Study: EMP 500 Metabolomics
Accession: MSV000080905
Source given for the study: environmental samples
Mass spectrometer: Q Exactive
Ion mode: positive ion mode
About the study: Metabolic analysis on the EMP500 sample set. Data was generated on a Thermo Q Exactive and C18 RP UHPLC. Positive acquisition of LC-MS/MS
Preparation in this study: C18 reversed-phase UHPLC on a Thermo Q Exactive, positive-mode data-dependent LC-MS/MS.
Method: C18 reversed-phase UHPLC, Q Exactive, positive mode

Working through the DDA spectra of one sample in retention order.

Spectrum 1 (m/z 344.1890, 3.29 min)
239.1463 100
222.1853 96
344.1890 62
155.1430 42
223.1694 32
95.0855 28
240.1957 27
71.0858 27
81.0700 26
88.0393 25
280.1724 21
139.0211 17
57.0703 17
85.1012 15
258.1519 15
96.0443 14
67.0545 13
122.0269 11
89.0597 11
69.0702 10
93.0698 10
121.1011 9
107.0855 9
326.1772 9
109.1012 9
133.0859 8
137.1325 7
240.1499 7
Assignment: Likely formula C17H29NO4S ([M+H]+, ion C17H30NO4S+). Likely class: Carboxylic acids and derivatives. Estimated probability 0.78.
Annotated peaks: 344.1890: precursor | 326.1772: C17H28NO3S+ (loss of H2O) | 280.1724: C16H26NOS+ (loss of CH2O2 + H2O) | 258.1519: C13H24NO2S+ (loss of C4H6O2) | 240.1957: C14H26NO2+ | 239.1463: C14H23OS+ | 223.1694: C14H23O2+ | 222.1853: C14H24NO+ | 155.1430: C10H19O+ | 139.0211: C7H7OS+ | 137.1325: C10H17+ | 122.0269: C3H8NO2S+ | 121.1011: C9H13+ | 109.1012: C8H13+ | 107.0855: C8H11+ | 96.0443: C5H6NO+ | 95.0855: C7H11+ | 93.0698: C7H9+ | 88.0393: C3H6NO2+ | 85.1012: C6H13+ | 81.0700: C6H9+ | 71.0858: C5H11+ | 69.0702: C5H9+ | 67.0545: C5H7+ | 57.0703: C4H9+

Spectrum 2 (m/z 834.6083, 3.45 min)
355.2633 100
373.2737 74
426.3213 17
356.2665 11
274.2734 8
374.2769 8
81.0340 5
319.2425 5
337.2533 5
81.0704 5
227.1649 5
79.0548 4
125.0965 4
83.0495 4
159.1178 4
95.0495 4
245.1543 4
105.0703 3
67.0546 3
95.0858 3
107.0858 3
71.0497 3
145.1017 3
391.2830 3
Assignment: The ion is C48H84NO10+. Estimated probability 0.95.
Annotated peaks: 426.3213: C24H44NO5+ | 373.2737: C24H37O3+ | 355.2633: C24H35O2+ | 337.2533: C24H33O+ | 319.2425: C24H31+ | 274.2734: C16H36NO2+ | 227.1649: C13H23O3+ | 125.0965: C8H13O+ | 81.0704: C6H9+ | 81.0340: C5H5O+ | 79.0548: C6H7+

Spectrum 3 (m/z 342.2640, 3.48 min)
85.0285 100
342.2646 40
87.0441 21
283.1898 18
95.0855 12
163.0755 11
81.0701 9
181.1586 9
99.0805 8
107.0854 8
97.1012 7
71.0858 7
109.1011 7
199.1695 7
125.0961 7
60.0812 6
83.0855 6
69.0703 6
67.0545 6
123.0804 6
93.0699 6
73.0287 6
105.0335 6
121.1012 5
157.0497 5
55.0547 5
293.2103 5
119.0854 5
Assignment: Lipid: CAR 12:1 (C19H35NO4, [M+H]+).
Annotated peaks: 342.2646: precursor | 293.2103: C18H29O3+ (loss of CH7NO) | 283.1898: C16H27O4+ (loss of C3H9N) | 199.1695: C12H23O2+ | 181.1586: C12H21O+ | 163.0755: C10H11O2+ | 157.0497: C7H9O4+ | 125.0961: C8H13O+ | 123.0804: C8H11O+ | 121.1012: C9H13+ | 119.0854: C9H11+ | 109.1011: C8H13+ | 107.0854: C8H11+ | 105.0335: C7H5O+ | 99.0805: C6H11O+ | 97.1012: C7H13+ | 95.0855: C7H11+ | 93.0699: C7H9+ | 87.0441: C4H7O2+ | 85.0285: C4H5O2+ | 83.0855: C6H11+ | 81.0701: C6H9+ | 73.0287: C3H5O2+ | 71.0858: C5H11+ | 69.0703: C5H9+ | 67.0545: C5H7+ | 60.0812: C3H10N+ | 55.0547: C4H7+

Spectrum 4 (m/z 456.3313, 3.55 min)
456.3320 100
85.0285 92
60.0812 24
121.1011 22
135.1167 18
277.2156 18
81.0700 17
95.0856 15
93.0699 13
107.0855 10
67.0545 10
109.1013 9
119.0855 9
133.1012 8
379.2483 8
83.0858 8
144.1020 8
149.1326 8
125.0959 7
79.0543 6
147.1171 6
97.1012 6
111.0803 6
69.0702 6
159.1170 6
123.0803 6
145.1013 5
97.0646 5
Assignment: Level 3: CAR 18:2;O2 | C25H45NO6 | [M+H]+. The places of the oxygens and of any double bond are not determined.
Annotated peaks: 456.3320: precursor | 379.2483: C22H35O5+ (loss of C3H11NO) | 277.2156: C18H29O2+ | 159.1170: C12H15+ | 149.1326: C11H17+ | 147.1171: C11H15+ | 145.1013: C11H13+ | 144.1020: C7H14NO2+ | 135.1167: C10H15+ | 133.1012: C10H13+ | 125.0959: C8H13O+ | 123.0803: C8H11O+ | 121.1011: C9H13+ | 119.0855: C9H11+ | 111.0803: C7H11O+ | 109.1013: C8H13+ | 107.0855: C8H11+ | 97.1012: C7H13+ | 97.0646: C6H9O+ | 95.0856: C7H11+ | 93.0699: C7H9+ | 85.0285: C4H5O2+ | 83.0858: C6H11+ | 81.0700: C6H9+ | 79.0543: C6H7+ | 69.0702: C5H9+ | 67.0545: C5H7+ | 60.0812: C3H10N+

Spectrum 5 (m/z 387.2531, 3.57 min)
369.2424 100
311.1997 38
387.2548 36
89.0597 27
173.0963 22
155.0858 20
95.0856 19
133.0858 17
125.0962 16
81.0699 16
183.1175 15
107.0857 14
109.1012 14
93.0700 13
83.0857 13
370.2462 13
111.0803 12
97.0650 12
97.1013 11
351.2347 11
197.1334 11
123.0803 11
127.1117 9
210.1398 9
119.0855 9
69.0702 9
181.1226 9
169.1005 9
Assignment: The ion is C24H35O4+. Likely class: Steroids and steroid derivatives. Estimated probability 1.00.
Possible structures (probability): 12alpha-hydroxy-3-oxochola-4,6-dien-24-oate, CC(CCC(=O)O)C1CCC2C3C=CC4=CC(=O)CCC4(C)C3CC(O)C12C as [M+H]+ 0.30 | 7alpha,12alpha-dihydroxy-3-oxochol-4-en-24-oate, CC(CCC(=O)O)C1CCC2C3C(O)CC4=CC(=O)CCC4(C)C3CC(O)C12C as [M+H-H2O]+ 0.05 | something else 0.65
Annotated peaks: 387.2548: precursor | 369.2424: C24H33O3+ (loss of H2O) | 311.1997: C21H27O2+ (loss of C3H8O2) | 183.1175: C14H15+ | 181.1226: C11H17O2+ | 173.0963: C12H13O+ | 169.1005: C13H13+ | 155.0858: C12H11+ | 127.1117: C8H15O+ | 125.0962: C8H13O+ | 123.0803: C8H11O+ | 119.0855: C9H11+ | 111.0803: C7H11O+ | 109.1012: C8H13+ | 107.0857: C8H11+ | 97.1013: C7H13+ | 97.0650: C6H9O+ | 95.0856: C7H11+ | 93.0700: C7H9+ | 83.0857: C6H11+ | 81.0699: C6H9+ | 69.0702: C5H9+

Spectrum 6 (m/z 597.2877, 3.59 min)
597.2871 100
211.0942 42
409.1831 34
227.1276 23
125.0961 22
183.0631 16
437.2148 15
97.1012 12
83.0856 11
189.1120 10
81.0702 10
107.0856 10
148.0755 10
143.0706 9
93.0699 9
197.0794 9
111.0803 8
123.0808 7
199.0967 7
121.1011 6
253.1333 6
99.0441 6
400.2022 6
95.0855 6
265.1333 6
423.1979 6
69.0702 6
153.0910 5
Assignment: Likely formula C28H46O12 ([M+Na]+, ion C28H46NaO12+). Likely class: Glycerolipids. Estimated probability 0.95.
Annotated peaks: 597.2871: precursor | 437.2148: C21H34NaO8+ | 423.1979: C20H32NaO8+ | 409.1831: C19H30NaO8+ | 227.1276: C12H19O4+ | 211.0942: C9H16NaO4+ | 199.0967: C10H15O4+ | 189.1120: C9H17O4+ | 183.0631: C7H12NaO4+ | 153.0910: C9H13O2+ | 143.0706: C7H11O3+ | 125.0961: C8H13O+ | 123.0808: C8H11O+ | 121.1011: C9H13+ | 111.0803: C7H11O+ | 107.0856: C8H11+ | 99.0441: C5H7O2+ | 97.1012: C7H13+ | 95.0855: C7H11+ | 93.0699: C7H9+ | 83.0856: C6H11+ | 81.0702: C6H9+ | 69.0702: C5H9+

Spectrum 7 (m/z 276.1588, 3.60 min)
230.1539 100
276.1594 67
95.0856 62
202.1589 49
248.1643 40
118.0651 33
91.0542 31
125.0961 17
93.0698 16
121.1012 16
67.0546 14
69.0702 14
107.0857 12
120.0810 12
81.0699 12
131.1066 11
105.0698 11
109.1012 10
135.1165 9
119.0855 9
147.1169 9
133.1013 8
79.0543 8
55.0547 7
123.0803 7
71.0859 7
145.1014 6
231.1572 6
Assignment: Likely formula C16H21NO3 ([M+H]+, ion C16H22NO3+). Estimated probability 0.72.
Annotated peaks: 276.1594: precursor | 248.1643: C15H22NO2+ (loss of CO) | 230.1539: C15H20NO+ (loss of CH2O2) | 202.1589: C14H20N+ (loss of C2H2O3) | 147.1169: C11H15+ | 145.1014: C11H13+ | 135.1165: C10H15+ | 133.1013: C10H13+ | 131.1066: C7H15O2+ | 125.0961: C8H13O+ | 123.0803: C8H11O+ | 121.1012: C9H13+ | 120.0810: C8H10N+ | 119.0855: C9H11+ | 118.0651: C8H8N+ | 109.1012: C8H13+ | 107.0857: C8H11+ | 105.0698: C8H9+ | 95.0856: C7H11+ | 93.0698: C7H9+ | 91.0542: C7H7+ | 81.0699: C6H9+ | 79.0543: C6H7+ | 71.0859: C5H11+ | 69.0702: C5H9+ | 67.0546: C5H7+ | 55.0547: C4H7+

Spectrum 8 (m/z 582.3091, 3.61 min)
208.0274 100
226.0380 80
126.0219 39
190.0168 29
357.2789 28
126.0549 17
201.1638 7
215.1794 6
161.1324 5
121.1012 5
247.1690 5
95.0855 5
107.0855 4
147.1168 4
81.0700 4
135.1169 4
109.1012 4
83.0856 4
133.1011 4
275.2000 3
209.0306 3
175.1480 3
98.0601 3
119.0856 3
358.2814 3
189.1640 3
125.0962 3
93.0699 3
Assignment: The ion is C30H48NO8S+. Likely class: Steroids and steroid derivatives. Estimated probability 0.96.
Annotated peaks: 357.2789: C24H37O2+ | 247.1690: C16H23O2+ | 226.0380: C6H12NO6S+ | 215.1794: C16H23+ | 208.0274: C6H10NO5S+ | 201.1638: C15H21+ | 190.0168: C6H8NO4S+ | 161.1324: C12H17+ | 147.1168: C11H15+ | 135.1169: C10H15+ | 126.0549: C6H8NO2+ | 126.0219: C2H8NO3S+ | 121.1012: C9H13+ | 109.1012: C8H13+ | 107.0855: C8H11+ | 95.0855: C7H11+ | 83.0856: C6H11+ | 81.0700: C6H9+

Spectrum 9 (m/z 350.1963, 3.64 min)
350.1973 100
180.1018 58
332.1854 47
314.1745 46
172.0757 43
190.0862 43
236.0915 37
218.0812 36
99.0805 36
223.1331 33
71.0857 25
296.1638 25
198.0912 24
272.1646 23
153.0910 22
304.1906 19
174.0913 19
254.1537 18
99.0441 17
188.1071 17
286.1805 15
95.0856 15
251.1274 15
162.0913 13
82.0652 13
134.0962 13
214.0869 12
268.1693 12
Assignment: The ion is C19H28NO5+. Estimated probability 0.96.
Annotated peaks: 350.1973: precursor | 332.1854: C19H26NO4+ (loss of H2O) | 314.1745: C19H24NO3+ (loss of 2 H2O) | 304.1906: C18H26NO3+ (loss of CH2O2) | 296.1638: C19H22NO2+ (loss of 3 H2O) | 286.1805: C18H24NO2+ (loss of CH2O2 + H2O) | 272.1646: C17H22NO2+ (loss of C2H6O3) | 268.1693: C18H22NO+ (loss of CH6O4) | 254.1537: C17H20NO+ (loss of C2H8O4) | 251.1274: C14H19O4+ (loss of C5H9NO) | 236.0915: C12H14NO4+ | 223.1331: C13H19O3+ | 218.0812: C12H12NO3+ | 190.0862: C11H12NO2+ | 188.1071: C12H14NO+ | 180.1018: C10H14NO2+ | 174.0913: C11H12NO+ | 172.0757: C11H10NO+ | 162.0913: C10H12NO+ | 153.0910: C9H13O2+ | 134.0962: C9H12N+ | 99.0805: C6H11O+ | 99.0441: C5H7O2+ | 95.0856: C7H11+ | 82.0652: C5H8N+ | 71.0857: C5H11+

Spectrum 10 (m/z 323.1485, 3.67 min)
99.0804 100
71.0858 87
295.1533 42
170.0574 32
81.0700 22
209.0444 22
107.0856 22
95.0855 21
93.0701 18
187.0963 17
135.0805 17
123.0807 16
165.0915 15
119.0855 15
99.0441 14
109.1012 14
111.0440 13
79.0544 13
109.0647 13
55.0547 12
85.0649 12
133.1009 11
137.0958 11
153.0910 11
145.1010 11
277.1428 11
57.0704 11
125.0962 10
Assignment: The ion is C17H23O6+. Estimated probability 0.97.
Annotated peaks: 295.1533: C16H23O5+ (loss of CO) | 277.1428: C16H21O4+ (loss of CH2O2) | 209.0444: C10H9O5+ | 187.0963: C9H15O4+ | 170.0574: C8H10O4+• | 165.0915: C10H13O2+ | 153.0910: C9H13O2+ | 145.1010: C11H13+ | 137.0958: C9H13O+ | 135.0805: C9H11O+ | 133.1009: C10H13+ | 125.0962: C8H13O+ | 123.0807: C8H11O+ | 119.0855: C9H11+ | 111.0440: C6H7O2+ | 109.1012: C8H13+ | 109.0647: C7H9O+ | 107.0856: C8H11+ | 99.0804: C6H11O+ | 99.0441: C5H7O2+ | 95.0855: C7H11+ | 93.0701: C7H9+ | 85.0649: C5H9O+ | 81.0700: C6H9+ | 79.0544: C6H7+ | 71.0858: C5H11+ | 57.0704: C4H9+ | 55.0547: C4H7+

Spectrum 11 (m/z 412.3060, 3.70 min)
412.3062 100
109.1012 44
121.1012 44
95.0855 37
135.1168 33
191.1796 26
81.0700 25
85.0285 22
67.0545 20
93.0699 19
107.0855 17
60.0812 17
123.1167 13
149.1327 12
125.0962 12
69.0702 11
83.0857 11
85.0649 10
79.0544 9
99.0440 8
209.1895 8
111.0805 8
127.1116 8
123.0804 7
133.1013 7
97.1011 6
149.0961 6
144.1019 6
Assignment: Level 3: CAR 16:2;O | C23H41NO5 | [M+H]+.
Annotated peaks: 412.3062: precursor | 209.1895: C14H25O+ | 191.1796: C14H23+ | 149.1327: C11H17+ | 149.0961: C10H13O+ | 144.1019: C7H14NO2+ | 135.1168: C10H15+ | 133.1013: C10H13+ | 127.1116: C8H15O+ | 125.0962: C8H13O+ | 123.1167: C9H15+ | 123.0804: C8H11O+ | 121.1012: C9H13+ | 111.0805: C7H11O+ | 109.1012: C8H13+ | 107.0855: C8H11+ | 99.0440: C5H7O2+ | 97.1011: C7H13+ | 95.0855: C7H11+ | 93.0699: C7H9+ | 85.0649: C5H9O+ | 85.0285: C4H5O2+ | 83.0857: C6H11+ | 81.0700: C6H9+ | 79.0544: C6H7+ | 69.0702: C5H9+ | 67.0545: C5H7+ | 60.0812: C3H10N+

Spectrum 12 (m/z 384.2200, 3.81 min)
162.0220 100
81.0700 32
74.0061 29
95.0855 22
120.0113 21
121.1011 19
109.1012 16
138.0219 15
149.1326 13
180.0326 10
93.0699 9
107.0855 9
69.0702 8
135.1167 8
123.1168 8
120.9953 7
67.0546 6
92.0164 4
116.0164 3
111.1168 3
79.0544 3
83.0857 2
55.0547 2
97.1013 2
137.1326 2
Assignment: The ion is C20H34NO4S+. Estimated probability 0.98.
Annotated peaks: 180.0326: C5H10NO4S+ | 162.0220: C5H8NO3S+ | 149.1326: C11H17+ | 138.0219: C3H8NO3S+ | 135.1167: C10H15+ | 123.1168: C9H15+ | 121.1011: C9H13+ | 120.9953: C3H5O3S+ | 120.0113: C3H6NO2S+ | 109.1012: C8H13+ | 107.0855: C8H11+ | 95.0855: C7H11+ | 93.0699: C7H9+ | 92.0164: C2H6NOS+ | 81.0700: C6H9+ | 74.0061: C2H4NS+ | 69.0702: C5H9+ | 67.0546: C5H7+

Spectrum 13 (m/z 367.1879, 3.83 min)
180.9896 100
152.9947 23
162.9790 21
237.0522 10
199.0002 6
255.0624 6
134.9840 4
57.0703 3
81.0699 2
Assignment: Likely formula C16H31O7P ([M+H]+, ion C16H32O7P+). Likely class: Organic phosphonic acids and derivatives. Estimated probability 0.94.
Possible structures for C16H31O7P [M+H]+ (probability): CCCCOC(=O)CC(C(=O)O)P(=O)(OCCCC)OCCCC (in silico) 0.07 | CCCCOC(=O)CC(C(=O)OCCCC)P(=O)(OCC)OCC (in silico) 0.05 | something else 0.88
Annotated peaks: 255.0624: C8H16O7P+ | 237.0522: C8H14O6P+ | 199.0002: C4H8O7P+ | 180.9896: C4H6O6P+ | 162.9790: C4H4O5P+ | 152.9947: C3H6O5P+

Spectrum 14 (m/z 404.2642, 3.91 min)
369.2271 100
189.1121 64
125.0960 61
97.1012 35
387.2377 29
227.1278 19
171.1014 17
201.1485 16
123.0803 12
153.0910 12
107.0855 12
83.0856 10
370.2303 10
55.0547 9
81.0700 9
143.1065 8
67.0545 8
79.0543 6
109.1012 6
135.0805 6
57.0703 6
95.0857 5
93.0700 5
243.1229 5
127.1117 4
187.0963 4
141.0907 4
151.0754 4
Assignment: Likely formula C20H34O7 ([M+NH4]+, ion C20H38NO7+). Estimated probability 0.96.
Annotated peaks: 387.2377: C20H35O7+ (loss of NH3) | 369.2271: C20H33O6+ (loss of H2O + NH3) | 243.1229: C12H19O5+ | 227.1278: C12H19O4+ | 201.1485: C11H21O3+ | 189.1121: C9H17O4+ | 187.0963: C9H15O4+ | 171.1014: C9H15O3+ | 153.0910: C9H13O2+ | 143.1065: C8H15O2+ | 135.0805: C9H11O+ | 127.1117: C8H15O+ | 125.0960: C8H13O+ | 123.0803: C8H11O+ | 109.1012: C8H13+ | 107.0855: C8H11+ | 97.1012: C7H13+ | 95.0857: C7H11+ | 93.0700: C7H9+ | 83.0856: C6H11+ | 81.0700: C6H9+ | 79.0543: C6H7+ | 67.0545: C5H7+ | 57.0703: C4H9+ | 55.0547: C4H7+

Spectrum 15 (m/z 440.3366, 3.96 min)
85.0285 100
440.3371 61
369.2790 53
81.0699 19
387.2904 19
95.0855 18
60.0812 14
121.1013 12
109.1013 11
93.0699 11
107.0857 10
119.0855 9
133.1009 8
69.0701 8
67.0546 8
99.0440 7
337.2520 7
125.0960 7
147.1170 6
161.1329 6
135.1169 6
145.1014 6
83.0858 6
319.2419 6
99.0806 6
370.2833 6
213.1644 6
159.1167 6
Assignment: [M+H]+ of CAR 18:2;O, C25H45NO5 (rule-based lipid annotation). The places of the oxygens and of any double bond are not determined.
Annotated peaks: 440.3371: precursor | 387.2904: C25H39O3+ (loss of 2 H2O + NH3) | 369.2790: C25H37O2+ (loss of H9NO3) | 337.2520: C24H33O+ | 213.1644: C16H21+ | 161.1329: C12H17+ | 159.1167: C12H15+ | 147.1170: C11H15+ | 145.1014: C11H13+ | 135.1169: C10H15+ | 133.1009: C10H13+ | 125.0960: C8H13O+ | 121.1013: C9H13+ | 119.0855: C9H11+ | 109.1013: C8H13+ | 107.0857: C8H11+ | 99.0806: C6H11O+ | 99.0440: C5H7O2+ | 95.0855: C7H11+ | 93.0699: C7H9+ | 85.0285: C4H5O2+ | 83.0858: C6H11+ | 81.0699: C6H9+ | 69.0701: C5H9+ | 67.0546: C5H7+ | 60.0812: C3H10N+

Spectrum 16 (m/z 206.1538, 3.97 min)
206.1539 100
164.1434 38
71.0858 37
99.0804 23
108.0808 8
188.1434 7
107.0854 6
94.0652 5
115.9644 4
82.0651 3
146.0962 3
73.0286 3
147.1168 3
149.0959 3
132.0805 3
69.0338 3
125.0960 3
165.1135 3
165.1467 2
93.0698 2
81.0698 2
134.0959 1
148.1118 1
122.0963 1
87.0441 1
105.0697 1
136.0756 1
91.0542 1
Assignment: Likely formula C13H19NO ([M+H]+, ion C13H20NO+). Estimated probability 0.93.
Annotated peaks: 206.1539: precursor | 188.1434: C13H18N+ (loss of H2O) | 164.1434: C11H18N+ (loss of C2H2O) | 149.0959: C10H13O+ (loss of C3H7N) | 147.1168: C11H15+ (loss of C2H5NO) | 146.0962: C10H12N+ (loss of C3H8O) | 132.0805: C9H10N+ (loss of C4H10O) | 125.0960: C8H13O+ (loss of C5H7N) | 108.0808: C7H10N+ (loss of C6H10O) | 107.0854: C8H11+ (loss of C5H9NO) | 99.0804: C6H11O+ | 94.0652: C6H8N+ | 93.0698: C7H9+ | 82.0651: C5H8N+ | 81.0698: C6H9+ | 71.0858: C5H11+ | 69.0338: C4H5O+

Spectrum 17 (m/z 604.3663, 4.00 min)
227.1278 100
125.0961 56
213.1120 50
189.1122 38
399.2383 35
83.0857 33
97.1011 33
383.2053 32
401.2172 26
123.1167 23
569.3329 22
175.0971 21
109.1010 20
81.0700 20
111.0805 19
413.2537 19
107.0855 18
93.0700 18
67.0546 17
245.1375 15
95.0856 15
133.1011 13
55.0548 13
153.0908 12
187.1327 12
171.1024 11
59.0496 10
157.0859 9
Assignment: Likely formula C30H50O11 ([M+NH4]+, ion C30H54NO11+). Likely class: Glycerolipids. Estimated probability 0.99.
Annotated peaks: 569.3329: C30H49O10+ (loss of H2O + NH3) | 413.2537: C22H37O7+ | 401.2172: C20H33O8+ | 399.2383: C21H35O7+ | 383.2053: C20H31O7+ | 245.1375: C12H21O5+ | 227.1278: C12H19O4+ | 213.1120: C11H17O4+ | 189.1122: C9H17O4+ | 187.1327: C10H19O3+ | 175.0971: C8H15O4+ | 171.1024: C9H15O3+ | 157.0859: C8H13O3+ | 153.0908: C9H13O2+ | 133.1011: C10H13+ | 125.0961: C8H13O+ | 123.1167: C9H15+ | 111.0805: C7H11O+ | 109.1010: C8H13+ | 107.0855: C8H11+ | 97.1011: C7H13+ | 95.0856: C7H11+ | 93.0700: C7H9+ | 83.0857: C6H11+ | 81.0700: C6H9+ | 67.0546: C5H7+ | 59.0496: C3H7O+ | 55.0548: C4H7+

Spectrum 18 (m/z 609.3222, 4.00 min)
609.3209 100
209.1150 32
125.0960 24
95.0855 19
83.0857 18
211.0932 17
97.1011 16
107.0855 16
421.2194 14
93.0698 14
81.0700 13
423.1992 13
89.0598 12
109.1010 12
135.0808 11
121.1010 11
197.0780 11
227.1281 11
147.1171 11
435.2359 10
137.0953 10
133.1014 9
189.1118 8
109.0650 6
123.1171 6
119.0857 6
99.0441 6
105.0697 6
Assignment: Likely formula C30H50O11 ([M+Na]+, ion C30H50NaO11+). This ion alone may not settle the call. Estimated probability 0.92.
Annotated peaks: 609.3209: precursor | 421.2194: C21H34NaO7+ | 227.1281: C12H19O4+ | 211.0932: C9H16NaO4+ | 209.1150: C10H18NaO3+ | 197.0780: C8H14NaO4+ | 189.1118: C9H17O4+ | 147.1171: C11H15+ | 137.0953: C9H13O+ | 135.0808: C9H11O+ | 133.1014: C10H13+ | 125.0960: C8H13O+ | 123.1171: C9H15+ | 121.1010: C9H13+ | 119.0857: C9H11+ | 109.1010: C8H13+ | 109.0650: C7H9O+ | 107.0855: C8H11+ | 105.0697: C8H9+ | 99.0441: C5H7O2+ | 97.1011: C7H13+ | 95.0855: C7H11+ | 93.0698: C7H9+ | 89.0598: C4H9O2+ | 83.0857: C6H11+ | 81.0700: C6H9+

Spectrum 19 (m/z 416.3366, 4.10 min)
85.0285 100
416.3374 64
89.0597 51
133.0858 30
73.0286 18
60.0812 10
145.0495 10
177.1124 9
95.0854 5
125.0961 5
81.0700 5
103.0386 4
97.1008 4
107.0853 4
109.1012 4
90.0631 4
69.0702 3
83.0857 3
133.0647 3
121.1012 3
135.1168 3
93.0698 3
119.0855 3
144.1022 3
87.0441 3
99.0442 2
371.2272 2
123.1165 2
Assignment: acylcarnitine; CAR 16:0;O; C23H45NO5; [M+H]+. The places of the oxygens and of any double bond are not determined.
Annotated peaks: 416.3374: precursor | 145.0495: C6H9O4+ | 125.0961: C8H13O+ | 103.0386: C4H7O3+ | 95.0854: C7H11+ | 85.0285: C4H5O2+ | 81.0700: C6H9+ | 73.0286: C3H5O2+ | 60.0812: C3H10N+

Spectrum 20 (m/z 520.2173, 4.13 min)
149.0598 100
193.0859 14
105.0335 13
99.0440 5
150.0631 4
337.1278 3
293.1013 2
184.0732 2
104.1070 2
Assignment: Likely formula C26H30O10 ([M+NH4]+, ion C26H34NO10+). Estimated probability 0.97.
Possible structures for C26H30O10 [M+NH4]+ (probability): O=C(CCC(=O)OCCOCCOC(=O)c1ccccc1)OCCOCCOC(=O)c1ccccc1 (in silico) 0.23 | something else 0.77
Annotated peaks: 193.0859: C11H13O3+ | 149.0598: C9H9O2+ | 105.0335: C7H5O+ | 99.0440: C5H7O2+

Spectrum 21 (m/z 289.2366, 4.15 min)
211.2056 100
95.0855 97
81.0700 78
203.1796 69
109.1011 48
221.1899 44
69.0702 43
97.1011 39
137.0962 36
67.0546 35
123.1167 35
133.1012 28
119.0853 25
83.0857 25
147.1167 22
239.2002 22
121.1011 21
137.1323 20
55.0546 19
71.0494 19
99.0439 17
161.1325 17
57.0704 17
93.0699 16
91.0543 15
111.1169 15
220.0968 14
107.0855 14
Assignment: Level 3: related to the [M+CH3OH+H]+ ion of Nephromopsic acid, CCCCCCCCCCCCCC1OC(=O)C(C)C1C(=O)O, with -C4H6O (-70.0419 Da). Ion C16H33O4+, neutral C15H28O3. The scaffold is a hypothesis.
Annotated peaks: 239.2002: C15H27O2+ (loss of CH6O2) | 221.1899: C15H25O+ (loss of CH8O3) | 211.2056: C14H27O+ (loss of C2H6O3) | 203.1796: C15H23+ (loss of CH10O4) | 147.1167: C11H15+ | 137.1323: C10H17+ | 137.0962: C9H13O+ | 133.1012: C10H13+ | 123.1167: C9H15+ | 121.1011: C9H13+ | 119.0853: C9H11+ | 111.1169: C8H15+ | 109.1011: C8H13+ | 107.0855: C8H11+ | 97.1011: C7H13+ | 95.0855: C7H11+ | 93.0699: C7H9+ | 91.0543: C7H7+ | 83.0857: C6H11+ | 81.0700: C6H9+ | 69.0702: C5H9+ | 67.0546: C5H7+ | 57.0704: C4H9+ | 55.0546: C4H7+

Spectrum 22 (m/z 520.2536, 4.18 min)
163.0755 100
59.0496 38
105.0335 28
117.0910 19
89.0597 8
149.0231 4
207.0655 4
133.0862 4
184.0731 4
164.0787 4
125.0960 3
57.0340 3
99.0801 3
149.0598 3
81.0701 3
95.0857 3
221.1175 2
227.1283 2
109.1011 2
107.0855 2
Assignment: Likely formula C27H34O9 ([M+NH4]+, ion C27H38NO9+). Likely class: Benzene and substituted derivatives. Estimated probability 0.95.
Annotated peaks: 207.0655: C11H11O4+ | 163.0755: C10H11O2+ | 149.0231: C8H5O3+ | 117.0910: C6H13O2+ | 105.0335: C7H5O+ | 89.0597: C4H9O2+ | 59.0496: C3H7O+
